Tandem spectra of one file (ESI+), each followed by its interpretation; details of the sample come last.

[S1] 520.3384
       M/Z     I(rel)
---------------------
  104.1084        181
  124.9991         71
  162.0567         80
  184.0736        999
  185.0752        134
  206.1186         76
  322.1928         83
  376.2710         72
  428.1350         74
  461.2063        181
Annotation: lysophosphatidylcholine; LPC 18:2; C26H50NO7P; [M+H]+. Observed at 6.5 min.
Fragment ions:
  124.9991 C2H6O4P+
  184.0736 C5H15NO4P+
  206.1186 C12H16NO2+

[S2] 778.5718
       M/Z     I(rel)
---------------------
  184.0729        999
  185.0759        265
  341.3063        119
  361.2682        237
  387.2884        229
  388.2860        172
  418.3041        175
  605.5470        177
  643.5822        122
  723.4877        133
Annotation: Ion formula probably C45H81NO7P+. Observed at 8.6 min.
Fragment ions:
  184.0729 C5H15NO4P+
  341.3063 C21H41O3+
  387.2884 C25H39O3+
  388.2860 C24H38NO3+
  605.5470 C39H73O4+

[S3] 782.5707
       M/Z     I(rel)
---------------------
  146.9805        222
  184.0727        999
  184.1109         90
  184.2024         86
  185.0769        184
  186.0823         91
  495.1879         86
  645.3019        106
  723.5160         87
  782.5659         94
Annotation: Ion C44H81NO8P+, likely [M+H]+ of C44H80NO8P; structure open. Class: Glycerophospholipids. Observed at 7.2 min.
Fragment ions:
  184.0727 C5H15NO4P+
  782.5659 C44H81NO8P+ precursor

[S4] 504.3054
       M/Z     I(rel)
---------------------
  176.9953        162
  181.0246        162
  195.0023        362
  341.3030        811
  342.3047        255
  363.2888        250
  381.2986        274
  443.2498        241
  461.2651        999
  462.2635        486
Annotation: Composition C23H48NNaO7P+; not identified further. Class: Glycerophospholipids. Observed at 7.3 min.
Fragment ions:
  195.0023 C3H9NaO6P+
  341.3030 C21H41O3+
  363.2888 C21H40NaO3+
  381.2986 C21H42NaO4+
  461.2651 C21H43NaO7P+ loss of C2H5N

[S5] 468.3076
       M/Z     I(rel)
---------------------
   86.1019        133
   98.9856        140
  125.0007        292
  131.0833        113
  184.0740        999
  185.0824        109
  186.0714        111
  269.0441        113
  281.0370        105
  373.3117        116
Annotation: Composition C22H47NO7P+; not identified further. Class: Glycerophospholipids. Observed at 6.1 min.
Fragment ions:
  125.0007 C2H6O4P+
  184.0740 C5H15NO4P+

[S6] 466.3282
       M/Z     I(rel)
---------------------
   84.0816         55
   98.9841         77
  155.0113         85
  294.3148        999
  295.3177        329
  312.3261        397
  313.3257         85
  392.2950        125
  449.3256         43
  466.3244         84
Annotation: Ion C23H49NO6P+, likely [M+H]+ of C23H48NO6P; structure open. Class: Glycerophospholipids. Observed at 7.5 min.
Ranked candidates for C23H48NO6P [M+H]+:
  CCCCCCCCC=CCCCCCCCCNCCOP(=O)(O)OCC(O)CO (in silico): 0.09
  something else: 0.91
Fragment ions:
  84.0816 C5H10N+
  98.9841 H4O4P+
  155.0113 C3H8O5P+
  294.3148 C20H40N+
  312.3261 C20H42NO+
  392.2950 C20H43NO4P+ loss of C3H6O2
  466.3244 C23H49NO6P+ precursor

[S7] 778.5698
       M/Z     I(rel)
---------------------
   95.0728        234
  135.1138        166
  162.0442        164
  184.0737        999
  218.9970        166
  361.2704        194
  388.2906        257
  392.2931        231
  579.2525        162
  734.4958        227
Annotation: The ion is best explained as C45H81NO7P+. Observed at 8.0 min.
Fragment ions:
  184.0737 C5H15NO4P+

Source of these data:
Species: Homo sapiens
MS platform: maXis
Method: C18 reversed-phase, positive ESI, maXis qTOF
Material: sputum
Dataset: Cross Sectional CF Sputum Samples
Keywords: cystic fibrosis, sputum
